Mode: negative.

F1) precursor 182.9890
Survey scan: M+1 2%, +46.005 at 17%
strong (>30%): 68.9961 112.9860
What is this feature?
Composition C3HF6O2-; not identified further. (p = 0.99). Observed at 3004 s. CE 37.
Peak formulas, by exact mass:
  112.9860 C2F3O2- (CHF3 lost)
  68.9961 CF3-

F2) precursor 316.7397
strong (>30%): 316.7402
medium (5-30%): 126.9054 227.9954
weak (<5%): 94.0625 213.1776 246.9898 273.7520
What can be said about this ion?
Unassigned. Observed at 3024 s. CE 37.

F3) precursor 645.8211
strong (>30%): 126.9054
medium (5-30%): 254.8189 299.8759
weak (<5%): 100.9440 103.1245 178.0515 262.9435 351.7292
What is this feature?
No annotation. Observed at 3027 s. CE 37.

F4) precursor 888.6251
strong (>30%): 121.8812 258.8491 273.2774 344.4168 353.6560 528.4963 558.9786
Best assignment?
No confident match or formula. Observed at 3042 s. CE 37.

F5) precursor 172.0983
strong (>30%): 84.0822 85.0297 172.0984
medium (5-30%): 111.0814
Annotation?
Ion C8H14NO3-, likely [M-H]- of C8H15NO3; structure open. (p = 0.98). Observed at 3045 s. CE 37.
Peak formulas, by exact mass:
  172.0984 C8H14NO3- (precursor)
  111.0814 C7H11O- (CH3NO2 lost)
  85.0297 C4H5O2- (C4H9NO lost)
  84.0822 C5H10N- (C3H4O3 lost)

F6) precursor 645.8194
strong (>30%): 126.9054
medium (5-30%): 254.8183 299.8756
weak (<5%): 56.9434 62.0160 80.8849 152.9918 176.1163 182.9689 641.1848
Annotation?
Unassigned. Observed at 3057 s. CE 37.

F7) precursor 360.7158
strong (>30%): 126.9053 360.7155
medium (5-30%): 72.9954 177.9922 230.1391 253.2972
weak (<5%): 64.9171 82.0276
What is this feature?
Not annotated. Observed at 3066 s. CE 37.

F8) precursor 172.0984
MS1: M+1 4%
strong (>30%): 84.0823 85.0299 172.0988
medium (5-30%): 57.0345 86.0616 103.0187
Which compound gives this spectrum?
Ion C8H14NO3-, likely [M-H]- of C8H15NO3; structure open. (p = 0.99). Observed at 3070 s. CE 37.
Candidates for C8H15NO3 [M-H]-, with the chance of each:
  CC(C)(C(=O)O)N1CCOCC1 0.33
  other 0.67
Peak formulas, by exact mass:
  172.0988 C8H14NO3- (precursor)
  86.0616 C4H8NO- (C4H6O2 lost)
  85.0299 C4H5O2- (C4H9NO lost)
  84.0823 C5H10N- (C3H4O3 lost)
  57.0345 C3H5O-

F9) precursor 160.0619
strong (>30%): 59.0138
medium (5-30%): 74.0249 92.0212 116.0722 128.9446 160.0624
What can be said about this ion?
Ion C6H10NO4-, likely [M-H]- of C6H11NO4; structure open. (p = 0.96). Observed at 3071 s. CE 37.
Peak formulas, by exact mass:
  160.0624 C6H10NO4- (precursor)
  116.0722 C5H10NO2- (CO2 lost)
  74.0249 C2H4NO2- (C4H6O2 lost)
  59.0138 C2H3O2-

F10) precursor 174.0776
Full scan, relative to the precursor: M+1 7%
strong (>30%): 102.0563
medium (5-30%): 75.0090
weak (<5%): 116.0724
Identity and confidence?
Ion C7H12NO4-, likely [M-H]- of C7H13NO4; structure open. (p = 0.98). Observed at 3084 s. CE 37.
Peak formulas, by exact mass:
  102.0563 C4H8NO2- (C3H4O2 lost)
  75.0090 C2H3O3- (C5H9NO lost)

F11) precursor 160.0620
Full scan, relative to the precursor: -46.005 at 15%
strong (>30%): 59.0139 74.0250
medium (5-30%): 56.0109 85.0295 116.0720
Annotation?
Composition C6H10NO4-; not identified further. (p = 1.00). Observed at 3096 s. CE 37.
Peak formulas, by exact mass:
  116.0720 C5H10NO2- (CO2 lost)
  85.0295 C4H5O2- (C2H5NO2 lost)
  74.0250 C2H4NO2- (C4H6O2 lost)
  59.0139 C2H3O2-

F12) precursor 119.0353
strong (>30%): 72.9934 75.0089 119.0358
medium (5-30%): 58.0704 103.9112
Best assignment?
Composition C4H7O4-; not identified further. (p = 1.00). Observed at 3102 s. CE 37.
Peak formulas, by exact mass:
  119.0358 C4H7O4- (precursor)
  75.0089 C2H3O3- (C2H4O lost)
  72.9934 C2HO3- (C2H6O lost)

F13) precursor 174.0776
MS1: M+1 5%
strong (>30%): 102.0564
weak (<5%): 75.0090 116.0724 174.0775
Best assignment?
Ion C7H12NO4-, likely [M-H]- of C7H13NO4; structure open. (p = 0.98). Observed at 3110 s. CE 37.
Peak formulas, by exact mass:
  174.0775 C7H12NO4- (precursor)
  102.0564 C4H8NO2- (C3H4O2 lost)

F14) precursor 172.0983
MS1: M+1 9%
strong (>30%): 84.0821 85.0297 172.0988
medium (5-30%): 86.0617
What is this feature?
Ion C8H14NO3-, likely [M-H]- of C8H15NO3; structure open. (p = 0.99). Observed at 3120 s. CE 37.
Candidates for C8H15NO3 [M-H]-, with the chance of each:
  CC(C)(C(=O)O)N1CCOCC1 0.33
  other 0.67
Peak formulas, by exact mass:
  172.0988 C8H14NO3- (precursor)
  86.0617 C4H8NO- (C4H6O2 lost)
  85.0297 C4H5O2- (C4H9NO lost)
  84.0821 C5H10N- (C3H4O3 lost)

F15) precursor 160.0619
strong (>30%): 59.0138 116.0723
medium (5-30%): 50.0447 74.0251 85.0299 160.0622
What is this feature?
Ion C6H10NO4-, likely [M-H]- of C6H11NO4; structure open. (p = 0.96). Observed at 3121 s. CE 37.
Candidates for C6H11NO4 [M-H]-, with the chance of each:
  4-[acetyl(hydroxy)amino]butanoic acid, CC(=O)N(O)CCCC(=O)O 0.25
  other 0.75
Peak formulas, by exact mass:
  160.0622 C6H10NO4- (precursor)
  116.0723 C5H10NO2- (CO2 lost)
  85.0299 C4H5O2- (C2H5NO2 lost)
  74.0251 C2H4NO2- (C4H6O2 lost)
  59.0138 C2H3O2-

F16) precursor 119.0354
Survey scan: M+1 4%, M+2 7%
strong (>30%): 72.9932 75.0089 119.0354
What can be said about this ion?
Composition C4H7O4-; not identified further. (p = 1.00). Observed at 3127 s. CE 37.
Peak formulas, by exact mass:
  119.0354 C4H7O4- (precursor)
  75.0089 C2H3O3- (C2H4O lost)
  72.9932 C2HO3- (C2H6O lost)

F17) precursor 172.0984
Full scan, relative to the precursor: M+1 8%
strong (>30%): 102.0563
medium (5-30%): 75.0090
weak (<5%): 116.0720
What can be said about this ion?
Ion C8H14NO3-, likely [M-H]- of C8H15NO3; structure open. (p = 0.98). Observed at 3135 s. CE 37.
Peak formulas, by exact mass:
  102.0563 C4H8NO2- (C4H6O lost)
  75.0090 C2H3O3- (C6H11N lost)

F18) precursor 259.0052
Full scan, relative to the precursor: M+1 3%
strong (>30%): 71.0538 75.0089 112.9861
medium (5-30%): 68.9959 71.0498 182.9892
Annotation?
Not annotated. Observed at 3141 s. CE 37.

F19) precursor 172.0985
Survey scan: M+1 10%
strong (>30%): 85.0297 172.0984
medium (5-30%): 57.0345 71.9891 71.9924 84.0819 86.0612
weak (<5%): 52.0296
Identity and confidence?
Composition C8H14NO3-; not identified further. (p = 1.00). Observed at 3145 s. CE 37.
Peak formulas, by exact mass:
  172.0984 C8H14NO3- (precursor)
  86.0612 C4H8NO- (C4H6O2 lost)
  85.0297 C4H5O2- (C4H9NO lost)
  84.0819 C5H10N- (C3H4O3 lost)
  57.0345 C3H5O-

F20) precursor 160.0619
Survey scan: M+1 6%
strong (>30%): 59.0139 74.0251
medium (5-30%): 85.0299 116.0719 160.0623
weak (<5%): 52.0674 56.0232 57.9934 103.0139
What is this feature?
Ion C6H10NO4-, likely [M-H]- of C6H11NO4; structure open. (p = 0.98). Observed at 3146 s. CE 37.
Candidates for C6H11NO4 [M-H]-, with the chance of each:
  4-[acetyl(hydroxy)amino]butanoic acid, CC(=O)N(O)CCCC(=O)O 0.26
  other 0.74
Peak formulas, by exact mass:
  160.0623 C6H10NO4- (precursor)
  116.0719 C5H10NO2- (CO2 lost)
  85.0299 C4H5O2- (C2H5NO2 lost)
  74.0251 C2H4NO2- (C4H6O2 lost)
  59.0139 C2H3O2-
  57.9934 CNO2-

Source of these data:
Organism or sample type: Mus musculus
Mass spectrometer: Thermo Q Exactive Plus Orbitrap
Treatment: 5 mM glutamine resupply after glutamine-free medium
Material: primary hepatocytes
Time: 60 min after glutamine
Genotype: wild type
Sample: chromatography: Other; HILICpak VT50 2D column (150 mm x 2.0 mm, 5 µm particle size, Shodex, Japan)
Study: GLS2KO vs WT mouse hepatocytes
